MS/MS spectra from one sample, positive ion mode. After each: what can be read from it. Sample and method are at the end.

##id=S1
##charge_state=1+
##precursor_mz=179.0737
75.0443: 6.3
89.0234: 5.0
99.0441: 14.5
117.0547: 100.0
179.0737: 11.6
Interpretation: [M+H]+ of C7H14O3S; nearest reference C[S+](C)CCC(O)CC(=O)[O-], or a close isomer. (Organic acids and derivatives / Hydroxy acids and derivatives). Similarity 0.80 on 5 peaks. RT 46 s.

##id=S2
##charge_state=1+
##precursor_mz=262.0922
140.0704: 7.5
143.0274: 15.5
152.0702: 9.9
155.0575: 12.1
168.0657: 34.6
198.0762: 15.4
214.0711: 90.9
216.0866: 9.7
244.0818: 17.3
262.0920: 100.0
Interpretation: Main product ions: 244.0818 C10H14NO6+, 214.0711 C9H12NO5+, 198.0762 C9H12NO4+, 168.0657 C8H10NO3+. Likely formula C10H15NO7 ([M+H]+, ion C10H16NO7+). RT 53 s.
Structure candidates for C10H15NO7 [M+H]+, most likely first: COC1=C(NC(O)C(=O)O)CC(O)(CO)CC1=O (in silico): 0.06; O=C1CC(O)(CO)CC(NC(CO)C(=O)O)=C1O (in silico): 0.04; COC1=C(NCC(=O)O)CC(O)(CO)C(O)C1=O (in silico): 0.03; COC1=C(NCC(=O)O)C(O)C(O)(CO)CC1=O (in silico): 0.03; not listed: 0.84

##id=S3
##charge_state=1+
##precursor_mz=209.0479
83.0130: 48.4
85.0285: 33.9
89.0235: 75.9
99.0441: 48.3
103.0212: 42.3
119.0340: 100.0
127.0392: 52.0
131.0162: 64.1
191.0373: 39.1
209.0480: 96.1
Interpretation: The ion is C7H13O5S+. RT 56 s.

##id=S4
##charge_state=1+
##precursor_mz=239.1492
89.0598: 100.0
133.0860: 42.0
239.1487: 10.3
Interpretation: The ion is C10H23O6+. Likely class: Organooxygen compounds. May be an in-source fragment. RT 147 s.

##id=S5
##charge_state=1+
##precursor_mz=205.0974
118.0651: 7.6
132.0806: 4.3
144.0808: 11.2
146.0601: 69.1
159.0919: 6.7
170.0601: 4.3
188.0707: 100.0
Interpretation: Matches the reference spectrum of Tryptophan. Formula C11H12N2O2, ion [M+H]+, structure NC(Cc1c[nH]c2ccccc12)C(=O)O. The spectrum does not separate it from O=C(O)CNCc1c[nH]c2ccccc12. Belongs to Indoles and derivatives. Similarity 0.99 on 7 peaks. RT 152 s.

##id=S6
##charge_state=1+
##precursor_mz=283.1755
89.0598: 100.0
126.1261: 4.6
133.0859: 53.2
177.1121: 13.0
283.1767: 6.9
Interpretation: [M+H]+ of C12H26O7: Hexaethylene glycol, OCCOCCOCCOCCOCCOCCO. Likely class: Organooxygen compounds. RT 176 s.
Structure candidates for C12H26O7 [M+H]+, most likely first: Hexaethylene glycol, OCCOCCOCCOCCOCCOCCO: 0.94; not listed: 0.06

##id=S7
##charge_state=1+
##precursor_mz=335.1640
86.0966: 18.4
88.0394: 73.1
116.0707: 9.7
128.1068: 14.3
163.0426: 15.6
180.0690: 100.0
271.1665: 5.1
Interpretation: Likely formula C14H26N2O5S ([M+H]+, ion C14H27N2O5S+). Likely class: Carboxylic acids and derivatives. RT 248 s.

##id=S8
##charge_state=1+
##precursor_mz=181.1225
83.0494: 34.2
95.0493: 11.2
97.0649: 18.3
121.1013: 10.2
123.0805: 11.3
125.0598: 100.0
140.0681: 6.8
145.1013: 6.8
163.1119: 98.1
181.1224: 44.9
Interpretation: The ion is C11H17O2+. RT 253 s.

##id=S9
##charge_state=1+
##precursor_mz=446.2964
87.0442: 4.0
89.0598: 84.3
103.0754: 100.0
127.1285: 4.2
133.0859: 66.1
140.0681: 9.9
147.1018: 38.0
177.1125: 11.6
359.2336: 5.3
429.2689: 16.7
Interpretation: Likely formula C19H40O10 ([M+NH4]+, ion C19H44NO10+). Likely class: Organooxygen compounds. RT 268 s.
Structure candidates for C19H40O10 [M+NH4]+, most likely first: nonaethylene glycol monomethyl ether, COCCOCCOCCOCCOCCOCCOCCOCCOCCO: 0.50; not listed: 0.50

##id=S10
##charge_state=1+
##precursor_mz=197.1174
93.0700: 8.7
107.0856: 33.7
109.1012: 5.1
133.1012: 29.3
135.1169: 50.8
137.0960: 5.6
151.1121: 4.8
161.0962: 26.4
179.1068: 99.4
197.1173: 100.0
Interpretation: Putatively Loliolide (C11H16O3, [M+H]+): CC1(C)CC(O)CC2(C)OC(=O)C=C12. (Organoheterocyclic compounds / Benzofurans). RT 296 s.

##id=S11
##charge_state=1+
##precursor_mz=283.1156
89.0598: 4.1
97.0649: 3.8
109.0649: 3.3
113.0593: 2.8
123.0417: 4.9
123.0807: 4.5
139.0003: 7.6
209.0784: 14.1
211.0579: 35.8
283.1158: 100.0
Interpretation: Assigned ions: 211.0579 C8H12NaO5+, 209.0784 C9H14NaO4+, 139.0003 C4H4NaO4+, 109.0649 C7H9O+, 97.0649 C6H9O+, 89.0598 C4H9O2+. Likely formula C12H20O6 ([M+Na]+, ion C12H20NaO6+). RT 412 s.

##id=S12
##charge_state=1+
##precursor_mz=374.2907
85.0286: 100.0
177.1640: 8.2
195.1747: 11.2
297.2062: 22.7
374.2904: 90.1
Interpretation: Lipid: CAR 13:0;O (C20H39NO5, [M+H]+). The places of the oxygens and of any double bond are not determined. RT 412 s.

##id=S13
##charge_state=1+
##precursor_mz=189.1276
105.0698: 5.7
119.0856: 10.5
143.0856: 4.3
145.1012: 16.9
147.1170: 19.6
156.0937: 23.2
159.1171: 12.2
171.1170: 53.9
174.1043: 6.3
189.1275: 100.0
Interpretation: Fragments: 171.1170 C13H15+, 147.1170 C11H15+. The ion is C13H17O+. RT 433 s.

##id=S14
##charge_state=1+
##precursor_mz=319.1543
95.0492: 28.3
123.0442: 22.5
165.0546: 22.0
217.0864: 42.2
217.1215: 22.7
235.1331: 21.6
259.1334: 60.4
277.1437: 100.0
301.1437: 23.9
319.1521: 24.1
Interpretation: Likely formula C18H22O5 ([M+H]+, ion C18H23O5+). RT 448 s.

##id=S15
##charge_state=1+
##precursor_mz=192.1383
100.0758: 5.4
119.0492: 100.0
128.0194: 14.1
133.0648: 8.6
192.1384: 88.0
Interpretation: Fragments: 133.0648 C9H9O+, 119.0492 C8H7O+, 100.0758 C5H10NO+. The ion is C12H18NO+. Likely class: Benzene and substituted derivatives. RT 469 s.

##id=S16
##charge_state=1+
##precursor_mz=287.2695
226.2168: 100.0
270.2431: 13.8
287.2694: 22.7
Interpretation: Likely formula C16H34N2O2 ([M+H]+, ion C16H35N2O2+). RT 497 s.
Structure candidates for C16H34N2O2 [M+H]+, most likely first: N-[2-(2-hydroxyethylamino)ethyl]dodecanamide, CCCCCCCCCCCC(=O)NCCNCCO: 0.23; not listed: 0.77

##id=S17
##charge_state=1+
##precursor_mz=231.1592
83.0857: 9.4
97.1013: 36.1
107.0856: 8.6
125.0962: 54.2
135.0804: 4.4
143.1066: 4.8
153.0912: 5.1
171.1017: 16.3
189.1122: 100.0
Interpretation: Peaks explained: 189.1122 C9H17O4+, 125.0962 C8H13O+, 97.1013 C7H13+. Likely formula C12H22O4 ([M+H]+, ion C12H23O4+). Likely class: Fatty Acyls. RT 528 s.
Structure candidates for C12H22O4 [M+H]+, most likely first: 9-oxo-9-propan-2-yloxynonanoic acid, CC(C)OC(=O)CCCCCCCC(=O)O (in silico): 0.06; 9-oxo-9-propoxynonanoic acid, CCCOC(=O)CCCCCCCC(=O)O (in silico): 0.05; not listed: 0.89

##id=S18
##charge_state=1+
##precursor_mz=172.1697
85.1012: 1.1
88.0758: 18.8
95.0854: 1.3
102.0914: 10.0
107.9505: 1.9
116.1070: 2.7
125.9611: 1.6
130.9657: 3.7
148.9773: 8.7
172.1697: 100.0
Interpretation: Assigned ions: 102.0914 C5H12NO+, 88.0758 C4H10NO+. Likely formula C10H21NO ([M+H]+, ion C10H22NO+). RT 543 s.
Structure candidates for C10H21NO [M+H]+, most likely first: Decanamide, CCCCCCCCCC(N)=O: 0.12; N,N-Dimethyloctanamide, CCCCCCCC(=O)N(C)C: 0.07; not listed: 0.81

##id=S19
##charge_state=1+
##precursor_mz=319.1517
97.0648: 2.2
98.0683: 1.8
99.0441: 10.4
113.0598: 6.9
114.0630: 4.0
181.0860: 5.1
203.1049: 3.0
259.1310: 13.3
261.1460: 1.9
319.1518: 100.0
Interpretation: Likely formula C16H24O5 ([M+Na]+, ion C16H24NaO5+). RT 555 s.

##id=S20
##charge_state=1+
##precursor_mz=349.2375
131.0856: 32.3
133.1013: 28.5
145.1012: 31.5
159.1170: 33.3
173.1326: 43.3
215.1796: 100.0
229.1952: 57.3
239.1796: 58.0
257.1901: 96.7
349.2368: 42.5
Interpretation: The ion is C21H33O4+. RT 557 s.

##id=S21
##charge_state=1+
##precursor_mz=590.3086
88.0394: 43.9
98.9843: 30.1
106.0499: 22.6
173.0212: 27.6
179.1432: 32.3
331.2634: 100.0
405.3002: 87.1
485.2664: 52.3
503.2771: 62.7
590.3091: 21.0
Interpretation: Likely formula C28H48NO10P ([M+H]+, ion C28H49NO10P+). Likely class: Glycerophospholipids. RT 564 s.
Structure candidates for C28H48NO10P [M+H]+, most likely first: CCCCCc1oc(C=CCCCCCCCCC(=O)OCC(O)COP(=O)(O)OCC(N)C(=O)O)c(C)c1C (in silico): 0.18; not listed: 0.82

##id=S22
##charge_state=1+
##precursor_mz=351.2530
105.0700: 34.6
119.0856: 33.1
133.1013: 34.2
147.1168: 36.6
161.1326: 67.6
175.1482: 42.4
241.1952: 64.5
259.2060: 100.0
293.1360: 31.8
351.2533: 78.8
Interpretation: The ion is C21H35O4+. RT 566 s.

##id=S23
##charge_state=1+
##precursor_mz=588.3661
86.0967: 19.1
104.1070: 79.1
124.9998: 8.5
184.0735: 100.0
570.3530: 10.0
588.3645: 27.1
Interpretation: Peaks explained: 184.0735 C5H15NO4P+, 124.9998 C2H6O4P+, 104.1070 C5H14NO+, 86.0967 C5H12N+. [M+H]+ of PC 22:3, C30H54NO8P. RT 572 s.

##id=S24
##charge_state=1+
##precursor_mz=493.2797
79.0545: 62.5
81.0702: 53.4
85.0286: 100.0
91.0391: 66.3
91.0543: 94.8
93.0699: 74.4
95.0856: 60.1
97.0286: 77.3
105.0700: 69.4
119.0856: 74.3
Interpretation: The ion is C27H41O8+. RT 580 s.

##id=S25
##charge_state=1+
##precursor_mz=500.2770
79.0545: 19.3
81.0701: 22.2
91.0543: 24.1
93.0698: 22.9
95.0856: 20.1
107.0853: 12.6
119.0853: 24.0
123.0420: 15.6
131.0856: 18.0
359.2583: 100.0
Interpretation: Fragments: 359.2583 C23H35O3+, 119.0853 C9H11+, 91.0543 C7H7+. lysophosphatidylethanolamine; LPE 20:5; C25H42NO7P; [M+H]+. The chain is known only by its carbons and double bonds. RT 581 s.

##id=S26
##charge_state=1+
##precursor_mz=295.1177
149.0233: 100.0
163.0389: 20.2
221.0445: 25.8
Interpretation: Likely formula C15H18O6 ([M+H]+, ion C15H19O6+). Likely class: Benzene and substituted derivatives. RT 585 s.

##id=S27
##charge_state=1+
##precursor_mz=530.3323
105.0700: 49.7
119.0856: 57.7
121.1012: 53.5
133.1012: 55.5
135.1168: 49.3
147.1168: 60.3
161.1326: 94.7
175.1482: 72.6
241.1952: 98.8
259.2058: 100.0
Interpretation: Main product ions: 259.2058 C18H27O+, 241.1952 C18H25+. Likely formula C27H44O9 ([M+NH4]+, ion C27H48NO9+). RT 588 s.

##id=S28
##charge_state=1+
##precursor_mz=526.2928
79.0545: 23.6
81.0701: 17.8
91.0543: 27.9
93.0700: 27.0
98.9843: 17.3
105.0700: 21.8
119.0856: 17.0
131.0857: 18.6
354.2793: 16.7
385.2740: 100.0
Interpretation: Fragments: 385.2740 C25H37O3+, 91.0543 C7H7+. LPE 22:6, C27H44NO7P, [M+H]+; lysophosphatidylethanolamine by its class-specific fragments. RT 599 s.

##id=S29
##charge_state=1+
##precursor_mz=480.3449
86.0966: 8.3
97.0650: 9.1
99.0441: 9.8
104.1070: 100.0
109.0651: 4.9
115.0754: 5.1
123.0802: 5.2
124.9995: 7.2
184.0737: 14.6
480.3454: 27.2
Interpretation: Likely formula C24H50NO6P ([M+H]+, ion C24H51NO6P+). Likely class: Glycerophospholipids. RT 600 s.

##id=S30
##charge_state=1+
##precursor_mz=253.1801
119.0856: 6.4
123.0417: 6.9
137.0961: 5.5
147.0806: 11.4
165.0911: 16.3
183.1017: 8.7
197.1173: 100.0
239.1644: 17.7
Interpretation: Peaks explained: 239.1644 C14H23O3+, 197.1173 C11H17O3+, 183.1017 C10H15O3+, 165.0911 C10H13O2+. Likely formula C15H24O3 ([M+H]+, ion C15H25O3+). RT 603 s.

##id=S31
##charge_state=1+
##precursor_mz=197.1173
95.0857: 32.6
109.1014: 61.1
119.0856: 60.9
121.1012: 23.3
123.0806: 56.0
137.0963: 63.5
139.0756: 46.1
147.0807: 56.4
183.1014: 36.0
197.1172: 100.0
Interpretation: The ion is C11H17O3+. RT 603 s.

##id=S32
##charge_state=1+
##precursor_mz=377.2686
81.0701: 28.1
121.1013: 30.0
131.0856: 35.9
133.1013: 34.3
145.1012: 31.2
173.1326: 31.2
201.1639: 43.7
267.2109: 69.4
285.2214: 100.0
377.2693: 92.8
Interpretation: Peaks explained: 285.2214 C20H29O+, 267.2109 C20H27+. The ion is C23H37O4+. RT 605 s.

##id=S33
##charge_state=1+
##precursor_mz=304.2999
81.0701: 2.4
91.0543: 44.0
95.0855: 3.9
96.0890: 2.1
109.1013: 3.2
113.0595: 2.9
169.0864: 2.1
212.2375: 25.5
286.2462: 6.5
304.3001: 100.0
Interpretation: Fragments: 212.2375 C14H30N+, 109.1013 C8H13+, 95.0855 C7H11+, 91.0543 C7H7+, 81.0701 C6H9+. [M]+ of C21H38N: Benzododecinium, CCCCCCCCCCCC[N+](C)(C)Cc1ccccc1, or an isomer much like it. Likely class: Benzene and substituted derivatives. RT 605 s.
Structure candidates for C21H38N [M]+, most likely first: Benzododecinium, CCCCCCCCCCCC[N+](C)(C)Cc1ccccc1: 0.92; not listed: 0.08

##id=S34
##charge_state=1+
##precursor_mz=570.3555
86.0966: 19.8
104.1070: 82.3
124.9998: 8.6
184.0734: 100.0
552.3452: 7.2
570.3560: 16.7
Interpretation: lysophosphatidylcholine; LPC 22:5; C30H52NO7P; [M+H]+. RT 608 s.

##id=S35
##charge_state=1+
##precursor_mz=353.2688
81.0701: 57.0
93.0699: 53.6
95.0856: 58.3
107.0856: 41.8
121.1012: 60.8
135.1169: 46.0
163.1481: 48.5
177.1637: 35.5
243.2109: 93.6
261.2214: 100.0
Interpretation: Main product ions: 261.2214 C18H29O+, 243.2109 C18H27+. The ion is C21H37O4+. Likely class: Fatty Acyls. RT 609 s.

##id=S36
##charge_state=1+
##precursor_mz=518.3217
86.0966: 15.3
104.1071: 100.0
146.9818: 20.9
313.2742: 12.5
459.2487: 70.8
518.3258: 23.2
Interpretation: [M+Na]+ of LPC 16:0, C24H50NO7P; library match, given at the level the spectrum supports. Branching and the place of the chain on the backbone are not determined. (lysophosphatidylcholine). RT 615 s.

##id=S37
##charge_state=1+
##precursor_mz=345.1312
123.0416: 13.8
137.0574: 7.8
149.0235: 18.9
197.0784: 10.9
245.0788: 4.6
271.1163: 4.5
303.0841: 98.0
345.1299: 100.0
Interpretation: Likely formula C17H22O6 ([M+Na]+, ion C17H22NaO6+). Likely class: Benzene and substituted derivatives. RT 617 s.

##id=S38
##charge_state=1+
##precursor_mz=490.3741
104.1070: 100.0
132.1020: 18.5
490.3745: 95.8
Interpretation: The ion is C26H52NO7+. RT 626 s.

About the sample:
Source given for the study: Coral
Acquired on: Q Exactive
Material: whole coral
Dataset: Coral Organelles
Tags: Coral, non-targted metabolomics
